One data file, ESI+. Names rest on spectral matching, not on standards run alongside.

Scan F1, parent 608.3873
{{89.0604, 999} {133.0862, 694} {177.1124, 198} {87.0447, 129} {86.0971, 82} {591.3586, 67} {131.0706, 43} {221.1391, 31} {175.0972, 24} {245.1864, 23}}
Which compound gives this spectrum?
The ion is C26H58NO14+. Elutes at 4.2 min.
Peaks:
  87.0447 = C4H7O2+
  89.0604 = C4H9O2+
  131.0706 = C6H11O3+
  133.0862 = C6H13O3+
  177.1124 = C8H17O4+
  591.3586 = C26H55O14+ (loss of NH3)

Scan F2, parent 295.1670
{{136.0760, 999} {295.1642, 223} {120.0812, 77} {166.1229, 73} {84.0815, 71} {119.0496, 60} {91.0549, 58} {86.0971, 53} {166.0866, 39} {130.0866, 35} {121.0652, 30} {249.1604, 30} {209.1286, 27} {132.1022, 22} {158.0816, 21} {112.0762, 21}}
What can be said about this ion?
Level 2: H-Tyr-Leu-OH | C15H22N2O4 | [M+H]+ | CC(C)CC(NC(=O)C(N)Cc1ccc(O)cc1)C(=O)O Could also be H-Tyr-Ile-OH (CCC(C)C(NC(=O)C(N)Cc1ccc(O)cc1)C(=O)O). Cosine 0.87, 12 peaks. Elutes at 3.5 min.
Peaks:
  84.0815 = C5H10N+
  86.0971 = C5H12N+
  91.0549 = C7H7+
  119.0496 = C8H7O+
  120.0812 = C8H10N+
  121.0652 = C8H9O+
  130.0866 = C6H12NO2+
  132.1022 = C6H14NO2+
  136.0760 = C8H10NO+
  166.0866 = C9H12NO2+
  249.1604 = C14H21N2O2+ (loss of CH2O2)
  295.1642 = C15H23N2O4+ precursor

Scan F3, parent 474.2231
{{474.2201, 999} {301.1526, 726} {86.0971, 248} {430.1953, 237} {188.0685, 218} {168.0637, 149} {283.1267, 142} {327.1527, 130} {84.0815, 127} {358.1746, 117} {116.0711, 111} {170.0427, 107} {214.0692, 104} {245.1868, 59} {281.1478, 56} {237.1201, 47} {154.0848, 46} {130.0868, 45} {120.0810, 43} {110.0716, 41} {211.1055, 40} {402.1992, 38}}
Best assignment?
C22H33N3NaO7+; most likely C22H33N3O7 as [M+Na]+. No structure assigned. Elutes at 4.2 min.
Peaks:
  84.0815 = C5H10N+
  86.0971 = C5H12N+
  110.0716 = C5H8N3+
  116.0711 = C5H10NO2+
  120.0810 = C8H10N+
  130.0868 = C6H12NO2+
  154.0848 = C6H13NNaO2+
  168.0637 = C6H11NNaO3+
  170.0427 = C5H9NNaO4+
  188.0685 = C9H11NNaO2+
  211.1055 = C8H16N2NaO3+
  214.0692 = C7H13NNaO5+
  281.1478 = C12H22N2NaO4+
  283.1267 = C11H20N2NaO5+
  301.1526 = C15H22N2NaO3+
  327.1527 = C13H24N2NaO6+
  358.1746 = C17H25N3NaO4+
  402.1992 = C19H29N3NaO5+ (loss of C3H4O2)
  430.1953 = C20H29N3NaO6+ (loss of C2H4O)
  474.2201 = C22H33N3NaO7+ precursor
Chance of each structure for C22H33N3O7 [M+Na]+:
  0.09 CC(C)CC(NC(=O)C(NC(=O)C(C)O)C(C)O)C(=O)NC(Cc1ccccc1)C(=O)O (in silico)
  0.04 CCC(C)C(NC(=O)C(NC(=O)C(C)O)C(C)O)C(=O)NC(Cc1ccccc1)C(=O)O (in silico)
  0.87 none of these

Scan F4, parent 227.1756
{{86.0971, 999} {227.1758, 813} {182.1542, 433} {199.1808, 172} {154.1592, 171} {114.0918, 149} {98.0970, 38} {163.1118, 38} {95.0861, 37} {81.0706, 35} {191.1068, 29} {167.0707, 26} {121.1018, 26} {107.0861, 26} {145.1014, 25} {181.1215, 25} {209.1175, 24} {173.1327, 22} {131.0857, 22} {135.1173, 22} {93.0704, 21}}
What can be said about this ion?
C12H23N2O2+; most likely C12H22N2O2 as [M+H]+. No structure assigned. Elutes at 4.9 min.
Peaks:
  86.0971 = C5H12N+
  114.0918 = C6H12NO+
  154.1592 = C10H20N+ (loss of C2H3NO2)
  182.1542 = C11H20NO+ (loss of CH3NO)
  199.1808 = C11H23N2O+ (loss of CO)
  227.1758 = C12H23N2O2+ precursor
Chance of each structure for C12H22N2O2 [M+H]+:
  0.51 Cyclo(L-leucyl-leucyl), CC(C)CC1NC(=O)C(CC(C)C)NC1=O
  0.04 Cyclo-(Leu-Ile), CCC(C)C1N=C(O)C(CC(C)C)N=C1O
  0.45 none of these

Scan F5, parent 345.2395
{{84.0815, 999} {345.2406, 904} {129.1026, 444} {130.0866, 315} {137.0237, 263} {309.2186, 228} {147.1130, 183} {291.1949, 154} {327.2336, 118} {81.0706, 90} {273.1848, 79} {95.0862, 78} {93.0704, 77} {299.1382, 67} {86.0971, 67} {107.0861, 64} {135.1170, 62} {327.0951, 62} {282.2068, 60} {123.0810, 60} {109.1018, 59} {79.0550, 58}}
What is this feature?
C17H33N2O5+; most likely C17H32N2O5 as [M+H]+. No structure assigned. Elutes at 4.3 min.
Peaks:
  79.0550 = C6H7+
  81.0706 = C6H9+
  84.0815 = C5H10N+
  86.0971 = C5H12N+
  93.0704 = C7H9+
  95.0862 = C7H11+
  107.0861 = C8H11+
  109.1018 = C8H13+
  123.0810 = C8H11O+
  129.1026 = C6H13N2O+
  130.0866 = C6H12NO2+
  135.1170 = C10H15+
  137.0237 = C7H5O3+
  147.1130 = C6H15N2O2+
  282.2068 = C16H28NO3+ (loss of CH5NO2)
  309.2186 = C17H29N2O3+ (loss of 2 H2O)
  345.2406 = C17H33N2O5+ precursor
Chance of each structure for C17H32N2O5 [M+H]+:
  0.13 NCCCCC(NC(=O)CCCCCCCCCC(=O)O)C(=O)O (in silico)
  0.87 none of these

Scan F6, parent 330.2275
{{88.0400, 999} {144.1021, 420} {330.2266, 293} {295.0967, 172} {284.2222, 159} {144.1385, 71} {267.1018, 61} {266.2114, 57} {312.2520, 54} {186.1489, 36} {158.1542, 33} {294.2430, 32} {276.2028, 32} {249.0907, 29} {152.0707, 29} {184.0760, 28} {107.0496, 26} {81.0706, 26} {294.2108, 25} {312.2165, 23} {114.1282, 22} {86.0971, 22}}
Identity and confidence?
C17H32NO5+; most likely C17H31NO5 as [M+H]+. No structure assigned. Elutes at 4.9 min.
Peaks:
  88.0400 = C3H6NO2+
  144.1021 = C7H14NO2+
  144.1385 = C8H18NO+
  266.2114 = C16H28NO2+ (loss of CH2O2 + H2O)
  284.2222 = C16H30NO3+ (loss of CH2O2)
  330.2266 = C17H32NO5+ precursor

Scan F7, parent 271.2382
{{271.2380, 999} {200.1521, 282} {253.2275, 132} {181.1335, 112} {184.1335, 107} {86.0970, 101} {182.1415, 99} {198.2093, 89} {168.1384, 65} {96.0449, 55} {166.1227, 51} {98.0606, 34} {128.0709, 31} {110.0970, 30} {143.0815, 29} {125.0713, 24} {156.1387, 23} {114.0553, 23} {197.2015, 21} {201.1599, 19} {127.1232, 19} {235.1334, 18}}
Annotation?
Level 4: C15H30N2O2 | [M+H]+. Elutes at 4.9 min.
Peaks:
  86.0970 = C5H12N+
  96.0449 = C5H6NO+
  98.0606 = C5H8NO+
  110.0970 = C7H12N+
  114.0553 = C5H8NO2+
  125.0713 = C6H9N2O+
  127.1232 = C7H15N2+
  128.0709 = C6H10NO2+
  143.0815 = C6H11N2O2+
  156.1387 = C9H18NO+
  168.1384 = C10H18NO+
  184.1335 = C10H18NO2+ (loss of C5H13N)
  197.2015 = C12H25N2+ (loss of C3H6O2)
  201.1599 = C10H21N2O2+ (loss of C5H10)
  253.2275 = C15H29N2O+ (loss of H2O)
  271.2380 = C15H31N2O2+ precursor

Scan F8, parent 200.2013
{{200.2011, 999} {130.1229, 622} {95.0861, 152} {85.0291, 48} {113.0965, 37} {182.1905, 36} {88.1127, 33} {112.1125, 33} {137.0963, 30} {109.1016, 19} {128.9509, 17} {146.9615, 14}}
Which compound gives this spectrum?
C12H26NO+; most likely C12H25NO as [M+H]+. No structure assigned. Elutes at 4.9 min.
Peaks:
  88.1127 = C5H14N+
  95.0861 = C7H11+
  112.1125 = C7H14N+ (loss of C5H12O)
  113.0965 = C7H13O+ (loss of C5H13N)
  130.1229 = C7H16NO+ (loss of C5H10)
  182.1905 = C12H24N+ (loss of H2O)
  200.2011 = C12H26NO+ precursor

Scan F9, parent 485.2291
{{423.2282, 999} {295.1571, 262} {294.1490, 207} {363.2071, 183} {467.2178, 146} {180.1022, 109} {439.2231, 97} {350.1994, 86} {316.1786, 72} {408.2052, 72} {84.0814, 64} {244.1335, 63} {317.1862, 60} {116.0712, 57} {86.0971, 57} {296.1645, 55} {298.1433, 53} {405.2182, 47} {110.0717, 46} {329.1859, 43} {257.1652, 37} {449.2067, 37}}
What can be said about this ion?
The ion is best explained as C26H33N2O7+. Elutes at 3.8 min.
Peaks:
  84.0814 = C5H10N+
  86.0971 = C5H12N+
  116.0712 = C5H10NO2+
  180.1022 = C10H14NO2+
  244.1335 = C15H18NO2+
  294.1490 = C19H20NO2+
  295.1571 = C19H21NO2+•
  296.1645 = C19H22NO2+
  298.1433 = C18H20NO3+
  317.1862 = C18H25N2O3+
  329.1859 = C19H25N2O3+
  363.2071 = C23H27N2O2+
  405.2182 = C25H29N2O3+ (loss of CH4O4)
  423.2282 = C25H31N2O4+ (loss of CH2O3)
  439.2231 = C25H31N2O5+ (loss of CH2O2)
  467.2178 = C26H31N2O6+ (loss of H2O)

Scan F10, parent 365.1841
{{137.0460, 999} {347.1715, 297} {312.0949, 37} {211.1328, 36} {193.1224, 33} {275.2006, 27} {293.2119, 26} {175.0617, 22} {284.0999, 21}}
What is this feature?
C17H25N4O5+; most likely C17H24N4O5 as [M+H]+. No structure assigned. Likely class: Purine nucleosides. Elutes at 4.5 min.
Peaks:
  137.0460 = C5H5N4O+
  347.1715 = C17H23N4O4+ (loss of H2O)

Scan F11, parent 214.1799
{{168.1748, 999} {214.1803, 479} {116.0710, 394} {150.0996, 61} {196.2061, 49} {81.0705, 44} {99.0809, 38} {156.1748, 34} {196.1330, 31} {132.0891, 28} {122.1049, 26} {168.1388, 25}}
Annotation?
C12H24NO2+; most likely C12H23NO2 as [M+H]+. No structure assigned. Likely class: Carboxylic acids and derivatives. Elutes at 4.8 min.
Peaks:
  81.0705 = C6H9+
  116.0710 = C5H10NO2+ (loss of C7H14)
  168.1748 = C11H22N+ (loss of CH2O2)
  214.1803 = C12H24NO2+ precursor
Chance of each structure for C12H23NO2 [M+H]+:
  0.09 1-(3-methylbutylamino)cyclohexane-1-carboxylic acid, CC(C)CCNC1(C(=O)O)CCCCC1
  0.05 1-heptan-2-ylpyrrolidine-2-carboxylic acid, CCCCCC(C)N1CCCC1C(=O)O
  0.05 CCC=CCCCNC(C(=O)O)C(C)C
  0.81 none of these

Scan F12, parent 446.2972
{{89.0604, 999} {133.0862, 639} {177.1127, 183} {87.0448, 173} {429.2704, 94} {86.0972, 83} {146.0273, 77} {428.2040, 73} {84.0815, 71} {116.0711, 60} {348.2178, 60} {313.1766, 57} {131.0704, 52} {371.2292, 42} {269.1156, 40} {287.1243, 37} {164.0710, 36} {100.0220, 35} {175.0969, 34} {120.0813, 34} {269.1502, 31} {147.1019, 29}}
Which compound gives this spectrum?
C19H44NO10+; most likely C19H40O10 as [M+NH4]+. No structure assigned. Elutes at 3.9 min.
Peaks:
  87.0448 = C4H7O2+
  89.0604 = C4H9O2+
  131.0704 = C6H11O3+
  133.0862 = C6H13O3+
  177.1127 = C8H17O4+
  371.2292 = C16H35O9+ (loss of C3H9NO)
  429.2704 = C19H41O10+ (loss of NH3)
Chance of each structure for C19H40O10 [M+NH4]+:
  0.27 CC(O)COCCOCCOCCOCCOCCOCCOCCOCCO
  0.09 CC(CO)OCCOCCOCCOCCOCCOCCOCCOCCO (in silico)
  0.07 nonaethylene glycol monomethyl ether, COCCOCCOCCOCCOCCOCCOCCOCCOCCO
  0.04 OCCCOCCOCCOCCOCCOCCOCCOCCOCCO (in silico)
  0.53 none of these

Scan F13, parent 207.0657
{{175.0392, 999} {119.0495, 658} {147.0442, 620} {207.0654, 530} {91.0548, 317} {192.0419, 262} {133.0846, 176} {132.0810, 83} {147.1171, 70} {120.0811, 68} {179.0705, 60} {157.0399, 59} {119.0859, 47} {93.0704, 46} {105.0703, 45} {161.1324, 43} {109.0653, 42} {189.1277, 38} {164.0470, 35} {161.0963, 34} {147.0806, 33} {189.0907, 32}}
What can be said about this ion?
The ion is C11H11O4+. Elutes at 4.1 min.
Peaks:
  91.0548 = C7H7+
  93.0704 = C7H9+
  105.0703 = C8H9+
  109.0653 = C7H9O+ (loss of C4H2O3)
  119.0495 = C8H7O+ (loss of C3H4O3)
  119.0859 = C9H11+ (loss of C2O4)
  147.0442 = C9H7O2+ (loss of C2H4O2)
  175.0392 = C10H7O3+ (loss of CH4O)
  179.0705 = C10H11O3+ (loss of CO)
  192.0419 = C10H8O4+•
  207.0654 = C11H11O4+ precursor

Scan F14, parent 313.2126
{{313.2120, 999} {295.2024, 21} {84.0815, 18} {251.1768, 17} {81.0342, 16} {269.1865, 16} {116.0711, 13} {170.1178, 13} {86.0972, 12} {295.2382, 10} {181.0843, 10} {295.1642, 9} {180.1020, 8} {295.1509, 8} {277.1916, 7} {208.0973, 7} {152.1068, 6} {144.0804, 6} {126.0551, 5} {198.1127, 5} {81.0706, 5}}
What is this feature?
The ion is C16H29N2O4+. Elutes at 3.8 min.
Peaks:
  81.0342 = C5H5O+
  81.0706 = C6H9+
  84.0815 = C5H10N+
  86.0972 = C5H12N+
  116.0711 = C5H10NO2+
  126.0551 = C6H8NO2+
  144.0804 = C10H10N+
  152.1068 = C9H14NO+
  170.1178 = C9H16NO2+
  180.1020 = C10H14NO2+
  198.1127 = C10H16NO3+
  251.1768 = C14H23N2O2+ (loss of C2H6O2)
  269.1865 = C14H25N2O3+ (loss of C2H4O)
  277.1916 = C16H25N2O2+ (loss of 2 H2O)
  295.2024 = C16H27N2O3+ (loss of H2O)
  313.2120 = C16H29N2O4+ precursor

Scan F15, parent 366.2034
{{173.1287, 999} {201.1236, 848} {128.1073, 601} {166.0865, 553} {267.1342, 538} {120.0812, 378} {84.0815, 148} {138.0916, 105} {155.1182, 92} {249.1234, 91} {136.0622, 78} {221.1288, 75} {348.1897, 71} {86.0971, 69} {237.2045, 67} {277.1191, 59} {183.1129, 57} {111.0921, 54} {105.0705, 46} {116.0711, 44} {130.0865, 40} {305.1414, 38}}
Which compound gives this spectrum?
C18H28N3O5+; most likely C18H27N3O5 as [M+H]+. No structure assigned. Elutes at 3.5 min.
Peaks:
  84.0815 = C5H10N+
  86.0971 = C5H12N+
  105.0705 = C8H9+
  111.0921 = C6H11N2+
  116.0711 = C5H10NO2+
  120.0812 = C8H10N+
  128.1073 = C7H14NO+
  130.0865 = C6H12NO2+
  138.0916 = C8H12NO+
  155.1182 = C8H15N2O+
  166.0865 = C9H12NO2+
  173.1287 = C8H17N2O2+
  183.1129 = C9H15N2O2+
  201.1236 = C9H17N2O3+
  221.1288 = C12H17N2O2+
  249.1234 = C13H17N2O3+
  267.1342 = C13H19N2O4+ (loss of C5H9NO)
  277.1191 = C14H17N2O4+ (loss of C4H11NO)
Chance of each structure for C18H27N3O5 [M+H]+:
  0.44 Val-Thr-Phe, CC(C)C(N)C(=O)NC(C(=O)NC(Cc1ccccc1)C(=O)O)C(C)O
  0.56 none of these

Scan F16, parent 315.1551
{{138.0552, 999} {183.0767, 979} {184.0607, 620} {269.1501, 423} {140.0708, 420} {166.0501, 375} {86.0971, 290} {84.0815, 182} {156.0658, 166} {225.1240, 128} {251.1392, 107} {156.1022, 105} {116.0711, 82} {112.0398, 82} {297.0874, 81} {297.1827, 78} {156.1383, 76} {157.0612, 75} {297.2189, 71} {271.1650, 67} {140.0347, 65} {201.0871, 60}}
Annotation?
The ion is C14H23N2O6+. Elutes at 3.9 min.
Peaks:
  84.0815 = C5H10N+
  86.0971 = C5H12N+
  112.0398 = C5H6NO2+
  116.0711 = C5H10NO2+
  138.0552 = C7H8NO2+
  140.0347 = C6H6NO3+
  140.0708 = C7H10NO2+
  156.0658 = C7H10NO3+
  156.1022 = C8H14NO2+
  156.1383 = C9H18NO+
  157.0612 = C6H9N2O3+
  166.0501 = C8H8NO3+
  183.0767 = C8H11N2O3+
  184.0607 = C8H10NO4+
  201.0871 = C8H13N2O4+
  225.1240 = C11H17N2O3+ (loss of C3H6O3)
  251.1392 = C13H19N2O3+ (loss of CH2O2 + H2O)
  269.1501 = C13H21N2O4+ (loss of CH2O2)
  271.1650 = C13H23N2O4+ (loss of CO2)

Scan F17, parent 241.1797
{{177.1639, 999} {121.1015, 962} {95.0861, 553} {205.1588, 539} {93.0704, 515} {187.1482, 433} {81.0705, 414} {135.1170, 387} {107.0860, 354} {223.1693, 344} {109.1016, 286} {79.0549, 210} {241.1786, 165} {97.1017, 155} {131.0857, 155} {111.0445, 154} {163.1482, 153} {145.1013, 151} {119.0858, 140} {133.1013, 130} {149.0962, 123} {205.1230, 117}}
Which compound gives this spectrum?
The ion is C14H25O3+. Elutes at 4.9 min.
Peaks:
  79.0549 = C6H7+
  81.0705 = C6H9+
  93.0704 = C7H9+
  95.0861 = C7H11+
  97.1017 = C7H13+
  107.0860 = C8H11+
  109.1016 = C8H13+
  111.0445 = C6H7O2+
  119.0858 = C9H11+
  121.1015 = C9H13+
  131.0857 = C10H11+
  135.1170 = C10H15+
  145.1013 = C11H13+ (loss of C3H12O3)
  163.1482 = C12H19+ (loss of C2H6O3)
  177.1639 = C13H21+ (loss of CH2O2 + H2O)
  187.1482 = C14H19+ (loss of 3 H2O)
  205.1588 = C14H21O+ (loss of 2 H2O)
  223.1693 = C14H23O2+ (loss of H2O)
  241.1786 = C14H25O3+ precursor

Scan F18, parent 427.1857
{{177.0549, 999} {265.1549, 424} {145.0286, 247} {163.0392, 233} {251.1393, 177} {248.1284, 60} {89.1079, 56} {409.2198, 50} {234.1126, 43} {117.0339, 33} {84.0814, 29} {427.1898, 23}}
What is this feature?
C23H27N2O6+; most likely C23H26N2O6 as [M+H]+. No structure assigned. Likely class: Phenols. Elutes at 4.9 min.
Peaks:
  89.1079 = C4H13N2+
  145.0286 = C9H5O2+
  163.0392 = C9H7O3+
  177.0549 = C10H9O3+
  234.1126 = C13H16NO3+
  248.1284 = C14H18NO3+
  251.1393 = C13H19N2O3+
  265.1549 = C14H21N2O3+
  427.1898 = C23H27N2O6+ precursor
Chance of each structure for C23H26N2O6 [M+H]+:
  0.20 COc1cc(C=CC(=O)NCCCCNC(=O)C=Cc2ccc(O)c(O)c2)ccc1O (in silico)
  0.80 none of these

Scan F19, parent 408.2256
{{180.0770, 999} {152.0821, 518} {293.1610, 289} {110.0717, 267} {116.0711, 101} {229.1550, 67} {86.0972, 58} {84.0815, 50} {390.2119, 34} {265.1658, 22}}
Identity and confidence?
C19H30N5O5+; most likely C19H29N5O5 as [M+H]+. No structure assigned. Elutes at 3.5 min.
Peaks:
  84.0815 = C5H10N+
  86.0972 = C5H12N+
  110.0717 = C5H8N3+
  116.0711 = C5H10NO2+
  152.0821 = C7H10N3O+
  180.0770 = C8H10N3O2+
  229.1550 = C11H21N2O3+
  293.1610 = C14H21N4O3+
Chance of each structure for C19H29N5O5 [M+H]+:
  0.13 CC(=O)NC(Cc1cnc[nH]1)C(=O)NC(CC(C)C)C(=O)N1CCCC1C(=O)O (in silico)
  0.06 CCC(C)C(NC(=O)C(Cc1cnc[nH]1)NC(C)=O)C(=O)N1CCCC1C(=O)O (in silico)
  0.81 none of these

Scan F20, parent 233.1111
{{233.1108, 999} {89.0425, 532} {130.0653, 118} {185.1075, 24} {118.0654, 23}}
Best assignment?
Tentative composition C13H17N2S+. Elutes at 4.3 min.
Peaks:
  89.0425 = C4H9S+
  118.0654 = C8H8N+
  130.0653 = C9H8N+
  185.1075 = C12H13N2+ (loss of CH4S)
  233.1108 = C13H17N2S+ precursor
Chance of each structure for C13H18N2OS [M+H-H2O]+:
  0.15 3-(4-aminophenyl)-N-(3-methylsulfanylpropyl)prop-2-enamide, CSCCCNC(=O)C=Cc1ccc(N)cc1
  0.08 CSCCCNC(=O)C1Cc2ccccc2N1
  0.77 none of these

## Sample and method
Sample origin: Mus musculus
Acquired on: Q Exactive
Preparation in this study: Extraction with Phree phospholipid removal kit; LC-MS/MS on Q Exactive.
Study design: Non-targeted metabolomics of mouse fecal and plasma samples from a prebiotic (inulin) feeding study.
Extract: Phree phospholipid removal kit
Treatment: inulin prebiotic
Material: feces
Study: Plasma and Fecal Samples
Tags: metabolomics, plasma
